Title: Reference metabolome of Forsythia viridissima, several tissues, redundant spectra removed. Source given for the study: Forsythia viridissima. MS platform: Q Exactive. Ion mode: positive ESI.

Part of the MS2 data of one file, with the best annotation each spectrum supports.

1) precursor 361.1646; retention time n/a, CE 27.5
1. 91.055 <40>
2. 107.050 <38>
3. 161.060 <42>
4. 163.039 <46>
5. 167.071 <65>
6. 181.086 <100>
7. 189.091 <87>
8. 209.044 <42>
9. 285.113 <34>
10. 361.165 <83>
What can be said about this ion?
Ion formula C20H25O6+; adduct and structure open.
Peak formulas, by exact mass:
91.055 C7H7+
107.050 C7H7O+
161.060 C10H9O2+
163.039 C9H7O3+
167.071 C9H11O3+
181.086 C10H13O3+
189.091 C12H13O2+
209.044 C10H9O5+
285.113 C17H17O4+
361.165 C20H25O6+ precursor

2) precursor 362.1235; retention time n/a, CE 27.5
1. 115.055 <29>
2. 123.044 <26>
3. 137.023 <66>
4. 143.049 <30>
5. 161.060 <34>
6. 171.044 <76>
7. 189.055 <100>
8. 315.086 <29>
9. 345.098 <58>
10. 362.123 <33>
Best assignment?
Ion C18H20NO7+, likely [M+NH4]+ of C18H16O7; structure open.
Structure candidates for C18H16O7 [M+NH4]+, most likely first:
O=C1OC(c2ccc(O)c(O)c2)C2COC(c3ccc(O)c(O)c3)C12: 0.15
O=C1OC(c2ccc(O)c(O)c2)C(CO)C1=Cc1ccc(O)c(O)c1: 0.05
none of these: 0.80
Peak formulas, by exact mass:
115.055 C9H7+
123.044 C7H7O2+
137.023 C7H5O3+
143.049 C10H7O+
161.060 C10H9O2+
171.044 C11H7O2+
189.055 C11H9O3+
315.086 C17H15O6+
345.098 C18H17O7+
362.123 C18H20NO7+ precursor

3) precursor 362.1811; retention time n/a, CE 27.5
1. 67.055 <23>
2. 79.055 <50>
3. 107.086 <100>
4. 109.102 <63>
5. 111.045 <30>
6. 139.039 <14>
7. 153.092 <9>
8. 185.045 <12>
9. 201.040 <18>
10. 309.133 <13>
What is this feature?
Ion C16H28NO8+, likely [M+NH4]+ of C16H24O8; structure open.
Peak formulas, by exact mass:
67.055 C5H7+
79.055 C6H7+
107.086 C8H11+
109.102 C8H13+
111.045 C6H7O2+
139.039 C7H7O3+
153.092 C9H13O2+
185.045 C8H9O5+
201.040 C8H9O6+
309.133 C16H21O6+

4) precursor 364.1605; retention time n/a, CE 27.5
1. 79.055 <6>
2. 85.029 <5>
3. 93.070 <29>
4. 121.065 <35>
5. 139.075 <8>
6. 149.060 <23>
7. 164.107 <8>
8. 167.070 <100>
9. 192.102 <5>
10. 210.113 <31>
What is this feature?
Ion formula C15H26NO9+; adduct and structure open. Likely class: Prenol lipids.
Peak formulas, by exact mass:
79.055 C6H7+
85.029 C4H5O2+
93.070 C7H9+
121.065 C8H9O+
139.075 C8H11O2+
149.060 C9H9O2+
164.107 C10H14NO+
167.070 C9H11O3+
192.102 C11H14NO2+
210.113 C11H16NO3+

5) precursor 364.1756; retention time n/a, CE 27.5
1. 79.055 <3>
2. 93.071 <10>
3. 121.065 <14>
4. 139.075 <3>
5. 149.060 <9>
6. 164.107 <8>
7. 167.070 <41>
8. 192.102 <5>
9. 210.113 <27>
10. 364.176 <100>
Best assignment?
Ion C19H26NO6+, likely [M+H]+ of C19H25NO6; structure open.
Peak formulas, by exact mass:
79.055 C6H7+
93.071 C7H9+
121.065 C8H9O+
139.075 C8H11O2+
149.060 C9H9O2+
164.107 C10H14NO+
167.070 C9H11O3+
192.102 C11H14NO2+
210.113 C11H16NO3+
364.176 C19H26NO6+ precursor

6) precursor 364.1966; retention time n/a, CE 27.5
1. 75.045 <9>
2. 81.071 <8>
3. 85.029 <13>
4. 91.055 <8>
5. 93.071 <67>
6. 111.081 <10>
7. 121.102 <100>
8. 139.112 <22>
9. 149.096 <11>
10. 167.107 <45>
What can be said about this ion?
Neutral formula C16H26O8 ([M+NH4]+); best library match [(2S,3R,4S,5S,6R)-3,4,5-trihydroxy-6-(hydroxymethyl)oxan-2-yl] (2E,6E)-8-hydroxy-2,6-dimethylocta-2,6-dienoate, SMILES CC(=CCO)CCC=C(C)C(=O)OC1OC(CO)C(O)C(O)C1O. A positional isomer or stereoisomer could give the same spectrum. (Lipids and lipid-like molecules > Prenol lipids).
Peak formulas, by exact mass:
75.045 C3H7O2+
81.071 C6H9+
85.029 C4H5O2+
91.055 C7H7+
93.071 C7H9+
111.081 C7H11O+
121.102 C9H13+
139.112 C9H15O+
149.096 C10H13O+
167.107 C10H15O2+

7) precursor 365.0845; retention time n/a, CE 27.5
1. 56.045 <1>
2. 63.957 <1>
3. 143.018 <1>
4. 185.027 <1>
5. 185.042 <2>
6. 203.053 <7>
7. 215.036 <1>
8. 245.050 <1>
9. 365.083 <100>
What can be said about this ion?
Not annotated.

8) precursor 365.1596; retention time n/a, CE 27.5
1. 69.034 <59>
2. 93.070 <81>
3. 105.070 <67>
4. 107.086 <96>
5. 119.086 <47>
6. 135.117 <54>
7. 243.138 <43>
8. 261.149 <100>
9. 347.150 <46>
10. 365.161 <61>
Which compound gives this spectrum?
Ion formula C19H25O7+; adduct and structure open.
Peak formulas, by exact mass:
69.034 C4H5O+
93.070 C7H9+
105.070 C8H9+
107.086 C8H11+
119.086 C9H11+
135.117 C10H15+
243.138 C16H19O2+
261.149 C16H21O3+
347.150 C19H23O6+
365.161 C19H25O7+ precursor

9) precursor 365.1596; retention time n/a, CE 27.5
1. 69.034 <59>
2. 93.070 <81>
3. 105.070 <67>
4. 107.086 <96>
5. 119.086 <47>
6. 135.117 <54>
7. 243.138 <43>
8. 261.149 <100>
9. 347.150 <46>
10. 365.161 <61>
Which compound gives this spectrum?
Ion formula C19H25O7+; adduct and structure open.
Peak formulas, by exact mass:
69.034 C4H5O+
93.070 C7H9+
105.070 C8H9+
107.086 C8H11+
119.086 C9H11+
135.117 C10H15+
243.138 C16H19O2+
261.149 C16H21O3+
347.150 C19H23O6+
365.161 C19H25O7+ precursor

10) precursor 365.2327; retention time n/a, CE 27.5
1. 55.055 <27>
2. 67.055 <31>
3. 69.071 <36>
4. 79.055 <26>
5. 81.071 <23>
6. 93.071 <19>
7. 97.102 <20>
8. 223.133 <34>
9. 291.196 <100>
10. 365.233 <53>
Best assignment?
Ion formula C21H33O5+; adduct and structure open.
Peak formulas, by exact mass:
55.055 C4H7+
67.055 C5H7+
69.071 C5H9+
79.055 C6H7+
81.071 C6H9+
93.071 C7H9+
97.102 C7H13+
223.133 C13H19O3+
291.196 C18H27O3+
365.233 C21H33O5+ precursor

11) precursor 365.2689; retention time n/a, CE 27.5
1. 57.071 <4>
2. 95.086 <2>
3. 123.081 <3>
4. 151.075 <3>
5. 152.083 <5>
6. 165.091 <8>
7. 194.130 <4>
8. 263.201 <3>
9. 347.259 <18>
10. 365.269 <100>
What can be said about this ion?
Ion formula C22H37O4+; adduct and structure open.
Peak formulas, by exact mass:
57.071 C4H9+
95.086 C7H11+
123.081 C8H11O+
151.075 C9H11O2+
152.083 C9H12O2+•
165.091 C10H13O2+
194.130 C12H18O2+•
263.201 C17H27O2+
347.259 C22H35O3+
365.269 C22H37O4+ precursor

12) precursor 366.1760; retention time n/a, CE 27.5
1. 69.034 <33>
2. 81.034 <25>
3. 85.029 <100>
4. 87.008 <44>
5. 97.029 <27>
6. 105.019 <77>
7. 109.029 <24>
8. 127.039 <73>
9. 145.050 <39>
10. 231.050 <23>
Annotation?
Ion C15H28NO9+, likely [M+NH4]+ of C15H24O9; structure open.
Structure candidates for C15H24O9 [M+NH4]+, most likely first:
CCC=CCCOC1OC(COC(=O)CC(=O)O)C(O)C(O)C1O: 0.43
none of these: 0.57
Peak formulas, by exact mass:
69.034 C4H5O+
81.034 C5H5O+
85.029 C4H5O2+
87.008 C3H3O3+
97.029 C5H5O2+
105.019 C3H5O4+
109.029 C6H5O2+
127.039 C6H7O3+
145.050 C6H9O4+
